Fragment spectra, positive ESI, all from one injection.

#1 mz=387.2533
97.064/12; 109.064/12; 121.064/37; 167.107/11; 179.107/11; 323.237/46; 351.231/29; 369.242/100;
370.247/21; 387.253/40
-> Composition C24H35O4+; not identified further. Likely class: Steroids and steroid derivatives. Confidence 1.00. Observed at 203 s.
Annotated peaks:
  97.064: C6H9O+
  109.064: C7H9O+
  121.064: C8H9O+
  167.107: C10H15O2+
  179.107: C11H15O2+
  323.237: C23H31O+ (CH2O2 + H2O lost)
  351.231: C24H31O2+ (2 H2O lost)
  369.242: C24H33O3+ (H2O lost)
  387.253: C24H35O4+ (precursor)

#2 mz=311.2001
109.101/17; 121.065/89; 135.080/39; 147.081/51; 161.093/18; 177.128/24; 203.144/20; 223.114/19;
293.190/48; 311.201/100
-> Composition C21H27O2+; not identified further. Likely class: Steroids and steroid derivatives. Confidence 1.00. Observed at 180 s.
Annotated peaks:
  109.101: C8H13+
  121.065: C8H9O+ (C13H18O lost)
  135.080: C9H11O+ (C12H16O lost)
  147.081: C10H11O+ (C11H16O lost)
  177.128: C12H17O+ (C9H10O lost)
  203.144: C14H19O+ (C7H8O lost)
  223.114: C16H15O+ (C5H12O lost)
  293.190: C21H25O+ (H2O lost)
  311.201: C21H27O2+ (precursor)

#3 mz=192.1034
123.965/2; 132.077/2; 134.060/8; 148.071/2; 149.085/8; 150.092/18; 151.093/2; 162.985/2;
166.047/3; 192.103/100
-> Composition C11H14NO2+; not identified further. Confidence 0.94. Observed at 45 s.
Annotated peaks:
  134.060: C8H8NO+ (C3H6O lost)
  150.092: C9H12NO+ (C2H2O lost)
  192.103: C11H14NO2+ (precursor)

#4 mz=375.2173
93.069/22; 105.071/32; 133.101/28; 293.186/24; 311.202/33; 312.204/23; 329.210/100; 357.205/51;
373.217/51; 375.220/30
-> Composition C22H31O5+; not identified further. Confidence 0.95. Observed at 163 s.
Annotated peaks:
  93.069: C7H9+
  105.071: C8H9+
  133.101: C10H13+
  311.202: C21H27O2+ (CH2O2 + H2O lost)
  329.210: C21H29O3+ (CH2O2 lost)
  357.205: C22H29O4+ (H2O lost)

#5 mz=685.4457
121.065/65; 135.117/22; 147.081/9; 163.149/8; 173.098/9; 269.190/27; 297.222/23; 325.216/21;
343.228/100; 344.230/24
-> Composition C44H61O6+; not identified further. Likely class: Steroids and steroid derivatives. Confidence 0.93. Observed at 219 s.
Annotated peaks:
  121.065: C8H9O+
  135.117: C10H15+
  147.081: C10H11O+
  163.149: C12H19+
  173.098: C12H13O+
  269.190: C19H25O+
  297.222: C21H29O+
  325.216: C22H29O2+
  343.228: C22H31O3+

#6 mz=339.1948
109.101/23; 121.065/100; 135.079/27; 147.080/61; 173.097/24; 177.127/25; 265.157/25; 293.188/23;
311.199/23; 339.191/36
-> Composition C22H27O3+; not identified further. Likely class: Steroids and steroid derivatives. Confidence 1.00. Observed at 181 s.
Annotated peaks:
  109.101: C8H13+
  121.065: C8H9O+
  135.079: C9H11O+
  147.080: C10H11O+ (C12H16O2 lost)
  173.097: C12H13O+ (C10H14O2 lost)
  177.127: C12H17O+ (C10H10O2 lost)
  265.157: C19H21O+ (C3H6O2 lost)
  293.188: C21H25O+ (CH2O2 lost)
  311.199: C21H27O2+ (CO lost)

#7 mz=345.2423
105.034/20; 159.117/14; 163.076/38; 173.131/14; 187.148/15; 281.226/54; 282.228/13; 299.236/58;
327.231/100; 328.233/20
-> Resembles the [M+H-H2O]+ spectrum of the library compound (CC1(C(=O)O)CCCC2(C)C1CCC13CC(CCC21)C1(CO)OC31, m/z 317.2111); the precursor differs by +C2H4. Ion formula C22H33O3+. The formula is firmer than the structure. Observed at 278 s.
Annotated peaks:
  159.117: C12H15+ (C10H18O3 lost)
  173.131: C13H17+ (C9H16O3 lost)
  187.148: C14H19+ (C8H14O3 lost)
  281.226: C21H29+ (CH2O2 + H2O lost)
  299.236: C21H31O+ (CH2O2 lost)
  327.231: C22H31O2+ (H2O lost)

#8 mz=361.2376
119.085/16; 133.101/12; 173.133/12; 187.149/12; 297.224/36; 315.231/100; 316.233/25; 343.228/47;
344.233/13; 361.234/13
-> Composition C22H33O4+; not identified further. Confidence 1.00. Observed at 195 s.
Annotated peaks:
  119.085: C9H11+
  133.101: C10H13+
  173.133: C13H17+ (C9H16O4 lost)
  187.149: C14H19+ (C8H14O4 lost)
  297.224: C21H29O+ (CH2O2 + H2O lost)
  315.231: C21H31O2+ (CH2O2 lost)
  343.228: C22H31O3+ (H2O lost)
  361.234: C22H33O4+ (precursor)

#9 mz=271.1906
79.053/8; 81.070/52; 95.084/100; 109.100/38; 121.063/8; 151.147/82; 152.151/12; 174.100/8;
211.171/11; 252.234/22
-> Ion C15H27O4+, likely [M+H]+ of C15H26O4; structure open. Confidence 0.90. Observed at 245 s.
Annotated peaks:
  79.053: C6H7+ (C9H20O4 lost)
  81.070: C6H9+ (C9H18O4 lost)
  95.084: C7H11+ (C8H16O4 lost)
  109.100: C8H13+ (C7H14O4 lost)
  151.147: C11H19+ (C4H8O4 lost)
  211.171: C13H23O2+ (C2H4O2 lost)
Chance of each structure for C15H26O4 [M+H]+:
  [(Z)-2-acetyloxyundec-5-enyl] acetate, CCCCCC=CCCC(COC(C)=O)OC(C)=O, p=8%
  CC(=O)OCCC1C(C)(C)CCCC1(C)OC(C)=O, p=4%
  CCCCCC=CCC(CCOC(C)=O)OC(C)=O (in silico), p=3%
  none of these, p=85%

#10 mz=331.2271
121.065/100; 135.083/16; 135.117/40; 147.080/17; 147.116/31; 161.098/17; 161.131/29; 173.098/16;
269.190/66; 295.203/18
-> Ion C21H31O3+, likely [M+H]+ of C21H30O3; structure open. Likely class: Steroids and steroid derivatives. Confidence 0.96. Observed at 183 s.
Annotated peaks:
  121.065: C8H9O+
  135.117: C10H15+ (C11H16O3 lost)
  147.080: C10H11O+ (C11H20O2 lost)
  147.116: C11H15+ (C10H16O3 lost)
  161.098: C11H13O+ (C10H18O2 lost)
  161.131: C12H17+ (C9H14O3 lost)
  173.098: C12H13O+ (C9H18O2 lost)
  269.190: C19H25O+ (C2H6O2 lost)
  295.203: C21H27O+ (2 H2O lost)
Chance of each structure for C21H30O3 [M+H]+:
  COc1ccc2c(c1)CCC1C2CCC2(C)C1CCC2(O)C(C)O, p=5%
  CC(O)C1(O)CCC2C3CCC4=CC(=O)C=CC4(C)C3CCC21C (in silico), p=5%
  CC(O)(O)C1CCC2C3CCC4=CC(=O)C=CC4(C)C3CCC21C, p=3%
  none of these, p=87%

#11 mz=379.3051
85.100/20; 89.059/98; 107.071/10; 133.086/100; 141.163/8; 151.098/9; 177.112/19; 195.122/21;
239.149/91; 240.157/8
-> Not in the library, but it fragments like Laureth-5 (CCCCCCCCCCCCOCCOCCOCCOCCOCCO) offset by -28.0313 = -C2H4. Formula C20H42O6, [M+H]+. Probably C2H4 fewer (chain two carbons shorter); the site is not known. The link is tentative. Observed at 245 s.
Annotated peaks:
  85.100: C6H13+
  89.059: C4H9O2+
  133.086: C6H13O3+
  141.163: C10H21+
  151.098: C6H15O4+
  177.112: C8H17O4+
  195.122: C8H19O5+ (C12H24O lost)
  239.149: C10H23O6+ (C10H20 lost)

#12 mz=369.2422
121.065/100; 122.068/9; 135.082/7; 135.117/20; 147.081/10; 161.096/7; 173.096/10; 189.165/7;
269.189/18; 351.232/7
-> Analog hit: testolactone | CC12CCC3C(CC=C4CC(=O)C=CC43C)C1CCC(=O)O2 | [M+H]+ | delta +68.0626 | +C5H8. Ion C24H33O3+, neutral C24H32O3. The link is tentative. Observed at 245 s.
Annotated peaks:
  121.065: C8H9O+
  135.082: C9H11O+
  147.081: C10H11O+
  161.096: C11H13O+
  173.096: C12H13O+ (C12H20O2 lost)
  189.165: C14H21+ (C10H12O3 lost)
  269.189: C19H25O+ (C5H8O2 lost)
  351.232: C24H31O2+ (H2O lost)

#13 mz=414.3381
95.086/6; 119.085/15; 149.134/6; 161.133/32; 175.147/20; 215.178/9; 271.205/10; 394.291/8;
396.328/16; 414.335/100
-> Ion C27H44NO2+, likely [M+H]+ of C27H43NO2; structure open. Confidence 0.84. Observed at 225 s.
Annotated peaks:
  95.086: C7H11+
  119.085: C9H11+
  149.134: C11H17+
  161.133: C12H17+
  175.147: C13H19+
  215.178: C16H23+ (C11H21NO2 lost)
  271.205: C19H27O+ (C8H17NO lost)
  396.328: C27H42NO+ (H2O lost)
  414.335: C27H44NO2+ (precursor)
Chance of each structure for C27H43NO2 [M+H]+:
  CC1CCC2(NC1)OC1CC3C4CCC5C=C(O)CCC5(C)C4CCC3(C)C1C2C (in silico), p=10%
  CC1CCC2(NC1)OC1CC3C4CCC5CCC=C(O)C5(C)C4CCC3(C)C1C2C, p=7%
  none of these, p=83%

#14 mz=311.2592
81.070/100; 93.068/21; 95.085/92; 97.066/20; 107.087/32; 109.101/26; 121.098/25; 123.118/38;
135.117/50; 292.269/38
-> Composition C19H35O3+; not identified further. Likely class: Fatty Acyls. Confidence 1.00. Observed at 298 s.
Annotated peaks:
  81.070: C6H9+
  93.068: C7H9+
  95.085: C7H11+
  97.066: C6H9O+
  107.087: C8H11+
  109.101: C8H13+
  123.118: C9H15+ (C10H20O3 lost)
  135.117: C10H15+ (C9H20O3 lost)

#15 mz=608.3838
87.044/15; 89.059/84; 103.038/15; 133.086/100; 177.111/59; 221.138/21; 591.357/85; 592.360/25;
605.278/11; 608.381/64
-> Composition C26H58NO14+; not identified further. Likely class: Organooxygen compounds. Confidence 1.00. Observed at 138 s.
Annotated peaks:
  87.044: C4H7O2+
  89.059: C4H9O2+
  103.038: C4H7O3+
  133.086: C6H13O3+
  177.111: C8H17O4+
  221.138: C10H21O5+
  591.357: C26H55O14+ (NH3 lost)
  608.381: C26H58NO14+ (precursor)

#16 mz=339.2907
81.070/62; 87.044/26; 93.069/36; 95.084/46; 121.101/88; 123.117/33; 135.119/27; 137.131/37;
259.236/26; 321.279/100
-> Composition C21H39O3+; not identified further. Confidence 0.92. Observed at 318 s.
Annotated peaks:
  81.070: C6H9+
  87.044: C4H7O2+
  93.069: C7H9+
  95.084: C7H11+
  121.101: C9H13+
  123.117: C9H15+
  135.119: C10H15+
  137.131: C10H17+
  321.279: C21H37O2+ (H2O lost)

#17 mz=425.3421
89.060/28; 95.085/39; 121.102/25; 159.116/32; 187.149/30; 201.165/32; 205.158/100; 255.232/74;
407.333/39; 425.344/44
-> Composition C29H45O2+; not identified further. Confidence 1.00. Observed at 295 s.
Annotated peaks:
  95.085: C7H11+
  121.102: C9H13+
  159.116: C12H15+
  187.149: C14H19+
  201.165: C15H21+
  205.158: C14H21O+
  255.232: C16H31O2+ (C13H14 lost)
  407.333: C29H43O+ (H2O lost)
  425.344: C29H45O2+ (precursor)

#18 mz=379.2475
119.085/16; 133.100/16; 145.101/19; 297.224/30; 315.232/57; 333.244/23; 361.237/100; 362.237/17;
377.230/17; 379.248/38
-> Ion C22H35O5+, likely [M+H]+ of C22H34O5; structure open. Confidence 0.89. Observed at 174 s.
Annotated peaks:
  119.085: C9H11+
  133.100: C10H13+
  145.101: C11H13+
  297.224: C21H29O+ (CH6O4 lost)
  315.232: C21H31O2+ (CH2O2 + H2O lost)
  333.244: C21H33O3+ (CH2O2 lost)
  361.237: C22H33O4+ (H2O lost)
  379.248: C22H35O5+ (precursor)

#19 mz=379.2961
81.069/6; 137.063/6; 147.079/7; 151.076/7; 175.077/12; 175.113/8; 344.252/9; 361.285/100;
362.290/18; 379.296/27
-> Ion C22H39N2O3+, likely [M+H]+ of C22H38N2O3; structure open. Confidence 0.75. Observed at 208 s.
Annotated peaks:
  81.069: C6H9+
  147.079: C10H11O+
  151.076: C9H11O2+
  175.077: C11H11O2+
  175.113: C12H15O+
  361.285: C22H37N2O2+ (H2O lost)
  379.296: C22H39N2O3+ (precursor)

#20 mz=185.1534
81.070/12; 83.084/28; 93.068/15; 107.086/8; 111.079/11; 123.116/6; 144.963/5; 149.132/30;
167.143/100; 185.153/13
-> Composition C11H21O2+; not identified further. Likely class: Lactones. Confidence 1.00. Observed at 182 s.
Annotated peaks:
  81.070: C6H9+ (C5H12O2 lost)
  83.084: C6H11+ (C5H10O2 lost)
  107.086: C8H11+ (C3H10O2 lost)
  111.079: C7H11O+ (C4H10O lost)
  123.116: C9H15+ (C2H6O2 lost)
  149.132: C11H17+ (2 H2O lost)
  167.143: C11H19O+ (H2O lost)
  185.153: C11H21O2+ (precursor)

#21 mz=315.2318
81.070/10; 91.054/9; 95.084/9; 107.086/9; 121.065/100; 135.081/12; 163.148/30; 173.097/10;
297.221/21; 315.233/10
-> Ion C21H31O2+, likely [M+H]+ of C21H30O2; structure open. Likely class: Steroids and steroid derivatives. Confidence 0.96. Observed at 212 s.
Annotated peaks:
  81.070: C6H9+
  91.054: C7H7+
  107.086: C8H11+
  121.065: C8H9O+ (C13H22O lost)
  135.081: C9H11O+ (C12H20O lost)
  163.148: C12H19+ (C9H12O2 lost)
  173.097: C12H13O+ (C9H18O lost)
  297.221: C21H29O+ (H2O lost)
  315.233: C21H31O2+ (precursor)
Chance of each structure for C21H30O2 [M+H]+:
  CC(O)C1CCC2C3CCC4=CC(=O)C=CC4(C)C3CCC12C (in silico), p=11%
  CCC1(O)CCC2C3CCC4=CC(=O)C=CC4(C)C3CCC21C, p=6%
  none of these, p=83%

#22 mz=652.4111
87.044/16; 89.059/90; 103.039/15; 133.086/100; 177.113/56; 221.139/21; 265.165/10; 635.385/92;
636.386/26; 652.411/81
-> Composition C28H62NO15+; not identified further. Likely class: Organooxygen compounds. Confidence 1.00. Observed at 142 s.
Annotated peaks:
  87.044: C4H7O2+
  89.059: C4H9O2+
  103.039: C4H7O3+
  133.086: C6H13O3+
  177.113: C8H17O4+
  221.139: C10H21O5+
  265.165: C12H25O6+
  635.385: C28H59O15+ (NH3 lost)
  652.411: C28H62NO15+ (precursor)

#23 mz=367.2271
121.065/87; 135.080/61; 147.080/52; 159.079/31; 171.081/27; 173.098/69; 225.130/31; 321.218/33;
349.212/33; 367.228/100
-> Composition C24H31O3+; not identified further. Likely class: Steroids and steroid derivatives. Confidence 1.00. Observed at 195 s.
Annotated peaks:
  121.065: C8H9O+
  135.080: C9H11O+
  147.080: C10H11O+
  171.081: C12H11O+ (C12H20O2 lost)
  173.098: C12H13O+ (C12H18O2 lost)
  225.130: C16H17O+ (C8H14O2 lost)
  321.218: C23H29O+ (CH2O2 lost)
  367.228: C24H31O3+ (precursor)

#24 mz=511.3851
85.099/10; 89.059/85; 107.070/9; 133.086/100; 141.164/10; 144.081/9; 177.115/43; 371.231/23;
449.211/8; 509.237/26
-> Ion C26H55O9+, likely [M+H]+ of C26H54O9; structure open. Likely class: Organooxygen compounds. Confidence 0.93. Observed at 240 s.
Annotated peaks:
  85.099: C6H13+
  89.059: C4H9O2+
  107.070: C4H11O3+
  133.086: C6H13O3+
  141.164: C10H21+
  371.231: C16H35O9+ (C10H20 lost)
Chance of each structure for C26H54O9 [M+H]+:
  CCCCCCCCCCOCCOCCOCCOCCOCCOCCOCCOCCO, p=30%
  CC(C)CCCCCCCOCCOCCOCCOCCOCCOCCOCCOCCO, p=4%
  CCCCCC(CCC)COCCOCCOCCOCCOCCOCCOCCOCCO, p=4%
  none of these, p=62%

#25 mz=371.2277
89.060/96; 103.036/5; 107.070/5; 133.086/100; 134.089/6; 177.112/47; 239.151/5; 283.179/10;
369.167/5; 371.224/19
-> Composition C16H35O9+; not identified further. Likely class: Organooxygen compounds. Confidence 0.99. Observed at 36 s.
Annotated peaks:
  89.060: C4H9O2+
  107.070: C4H11O3+
  133.086: C6H13O3+
  177.112: C8H17O4+ (C8H18O5 lost)
  239.151: C10H23O6+ (C6H12O3 lost)
  371.224: C16H35O9+ (precursor)

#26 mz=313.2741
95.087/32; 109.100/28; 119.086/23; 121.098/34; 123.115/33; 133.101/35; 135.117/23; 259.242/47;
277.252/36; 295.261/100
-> Composition C19H37O3+; not identified further. Confidence 0.99. Observed at 281 s.
Annotated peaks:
  95.087: C7H11+
  109.100: C8H13+
  119.086: C9H11+ (C10H26O3 lost)
  123.115: C9H15+ (C10H22O3 lost)
  133.101: C10H13+ (C9H24O3 lost)
  135.117: C10H15+ (C9H22O3 lost)
  259.242: C19H31+ (3 H2O lost)
  277.252: C19H33O+ (2 H2O lost)
  295.261: C19H35O2+ (H2O lost)

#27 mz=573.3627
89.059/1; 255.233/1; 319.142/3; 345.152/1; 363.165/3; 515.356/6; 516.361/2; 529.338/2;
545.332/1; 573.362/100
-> Ion C28H54NaO10+, likely [M+Na]+ of C28H54O10; structure open. Confidence 0.90. Observed at 308 s.
Annotated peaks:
  89.059: C4H9O2+
  255.233: C16H31O2+
  319.142: C14H23O8+
  345.152: C14H26NaO8+
  545.332: C26H50NaO10+ (C2H4 lost)
  573.362: C28H54NaO10+ (precursor)
Chance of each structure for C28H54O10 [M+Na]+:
  CCCCCCCCCCCCCC(=O)OCCOCCOCCOCCOCCOCCOCC(=O)O (in silico), p=22%
  none of these, p=78%

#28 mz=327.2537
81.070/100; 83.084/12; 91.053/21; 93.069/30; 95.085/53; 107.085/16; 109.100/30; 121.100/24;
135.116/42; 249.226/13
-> Level 3: related to the [M+H]+ ion of Avocadene 2-acetate, C=CCCCCCCCCCCCC(O)CC(CO)OC(C)=O, with -H2 (-2.0157 Da). Likely C19H34O4, observed as [M+H]+. Suggests two fewer hydrogens (one more ring or double bond). Treat the relationship as a lead only. Observed at 256 s.
Annotated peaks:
  81.070: C6H9+
  83.084: C6H11+
  91.053: C7H7+
  93.069: C7H9+
  95.085: C7H11+
  107.085: C8H11+
  109.100: C8H13+
  121.100: C9H13+
  135.116: C10H15+ (C9H20O4 lost)

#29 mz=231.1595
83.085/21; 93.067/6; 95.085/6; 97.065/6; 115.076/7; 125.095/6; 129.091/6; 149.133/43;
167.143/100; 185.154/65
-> Ion C12H23O4+, likely [M+H]+ of C12H22O4; structure open. Confidence 0.97. Observed at 183 s.
Annotated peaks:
  83.085: C6H11+ (C6H12O4 lost)
  95.085: C7H11+ (C5H12O4 lost)
  97.065: C6H9O+ (C6H14O3 lost)
  115.076: C6H11O2+ (C6H12O2 lost)
  125.095: C8H13O+ (C4H10O3 lost)
  129.091: C7H13O2+ (C5H10O2 lost)
  149.133: C11H17+ (CH6O4 lost)
  167.143: C11H19O+ (CH2O2 + H2O lost)
  185.154: C11H21O2+ (CH2O2 lost)

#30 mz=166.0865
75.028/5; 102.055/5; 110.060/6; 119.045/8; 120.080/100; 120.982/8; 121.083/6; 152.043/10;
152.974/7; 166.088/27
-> Ion C9H12NO2+, likely [M+H]+ of C9H11NO2; structure open. Confidence 0.94. Observed at 43 s.
Annotated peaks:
  102.055: C4H8NO2+ (C5H4 lost)
  110.060: C6H8NO+ (C3H4O lost)
  120.080: C8H10N+ (CH2O2 lost)
  166.088: C9H12NO2+ (precursor)
Chance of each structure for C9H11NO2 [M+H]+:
  Phenylalanine, NC(Cc1ccccc1)C(=O)O, p=13%
  none of these, p=87%

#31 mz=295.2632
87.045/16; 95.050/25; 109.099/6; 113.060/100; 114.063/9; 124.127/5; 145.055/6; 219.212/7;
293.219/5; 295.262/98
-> Composition C19H35O2+; not identified further. Confidence 0.99. Observed at 322 s.
Annotated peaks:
  87.045: C4H7O2+
  95.050: C6H7O+
  113.060: C6H9O2+ (C13H26 lost)
  219.212: C16H27+ (C3H8O2 lost)
  295.262: C19H35O2+ (precursor)
Chance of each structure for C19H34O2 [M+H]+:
  tridecyl (2E,4E)-hexa-2,4-dienoate, CC=CC=CC(=O)OCCCCCCCCCCCCC, p=13%
  none of these, p=87%

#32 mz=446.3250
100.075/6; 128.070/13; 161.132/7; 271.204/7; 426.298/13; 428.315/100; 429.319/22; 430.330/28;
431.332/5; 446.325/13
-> Composition C27H44NO4+; not identified further. Likely class: Steroids and steroid derivatives. Confidence 1.00. Observed at 181 s.
Annotated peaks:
  100.075: C5H10NO+
  128.070: C6H10NO2+
  161.132: C12H17+
  271.204: C19H27O+ (C8H17NO3 lost)
  428.315: C27H42NO3+ (H2O lost)
  446.325: C27H44NO4+ (precursor)

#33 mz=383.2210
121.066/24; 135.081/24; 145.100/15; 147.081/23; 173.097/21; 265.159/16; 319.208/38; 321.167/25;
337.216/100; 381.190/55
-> Composition C24H31O4+; not identified further. Likely class: Steroids and steroid derivatives. Confidence 0.98. Observed at 193 s.
Annotated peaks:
  121.066: C8H9O+
  135.081: C9H11O+
  145.100: C11H13+
  147.081: C10H11O+
  173.097: C12H13O+
  265.159: C19H21O+ (C5H10O3 lost)
  319.208: C23H27O+ (CH2O2 + H2O lost)
  337.216: C23H29O2+ (CH2O2 lost)
Chance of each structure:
  CC(C=CC(=O)O)C1CCC2C3C(O)CC4=CC(=O)C=CC4(C)C3CC(O)C12C as [M+H-H2O]+, p=10%
  CC(C=CC(=O)O)C1CCC2C3CCC4=CC(=O)C=CC4(C)C3CC(=O)C12C as [M+H]+ (in silico), p=9%
  none of these, p=81%

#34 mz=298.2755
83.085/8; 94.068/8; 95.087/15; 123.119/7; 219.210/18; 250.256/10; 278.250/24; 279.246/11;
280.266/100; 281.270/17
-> Composition C18H36NO2+; not identified further. Confidence 0.92. Observed at 284 s.
Annotated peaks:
  83.085: C6H11+
  95.087: C7H11+
  219.210: C16H27+ (C2H9NO2 lost)
  280.266: C18H34NO+ (H2O lost)

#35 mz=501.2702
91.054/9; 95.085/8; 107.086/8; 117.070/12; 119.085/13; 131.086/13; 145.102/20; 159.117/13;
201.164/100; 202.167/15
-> Ion C25H41O10+, likely [M+H]+ of C25H40O10; structure open. Confidence 0.80. Observed at 224 s.
Annotated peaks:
  91.054: C7H7+
  95.085: C7H11+
  107.086: C8H11+
  117.070: C9H9+
  119.085: C9H11+
  131.086: C10H11+
  145.102: C11H13+
  159.117: C12H15+
  201.164: C15H21+

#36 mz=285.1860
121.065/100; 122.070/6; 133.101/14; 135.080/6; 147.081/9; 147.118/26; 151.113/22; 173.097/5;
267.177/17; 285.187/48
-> Putatively Androsta-1,4-Dien-3,17-Dione (C19H24O2, [M+H]+): O=C1CCC2C3CCC4=CC(=O)C=CC4(C)C3CCC12C. Belongs to Lipids and lipid-like molecules > Steroids and steroid derivatives. Observed at 190 s.
Annotated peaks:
  121.065: C8H9O+ (C11H16O lost)
  133.101: C10H13+ (C9H12O2 lost)
  135.080: C9H11O+ (C10H14O lost)
  147.081: C10H11O+ (C9H14O lost)
  147.118: C11H15+ (C8H10O2 lost)
  151.113: C10H15O+ (C9H10O lost)
  173.097: C12H13O+ (C7H12O lost)
  267.177: C19H23O+ (H2O lost)
  285.187: C19H25O2+ (precursor)

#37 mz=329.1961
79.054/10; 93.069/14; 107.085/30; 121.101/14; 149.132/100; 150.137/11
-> Ion C17H29O6+, likely [M+H]+ of C17H28O6; structure open. Likely class: Carboxylic acids and derivatives. Confidence 0.90. Observed at 212 s.
Annotated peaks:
  79.054: C6H7+
  93.069: C7H9+
  107.085: C8H11+
  121.101: C9H13+
  149.132: C11H17+ (C6H12O6 lost)

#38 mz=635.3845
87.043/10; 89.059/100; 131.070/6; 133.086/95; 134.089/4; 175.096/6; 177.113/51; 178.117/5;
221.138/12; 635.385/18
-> Composition C28H59O15+; not identified further. Likely class: Organooxygen compounds. Confidence 1.00. Observed at 142 s.
Annotated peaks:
  87.043: C4H7O2+
  89.059: C4H9O2+
  131.070: C6H11O3+
  133.086: C6H13O3+
  175.096: C8H15O4+
  177.113: C8H17O4+
  221.138: C10H21O5+
  635.385: C28H59O15+ (precursor)

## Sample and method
Organism: Homo sapiens
Instrument: maXis
Material: feces (swab extract)
Extract: 90% ethanol
Study: AMG 500 09202016
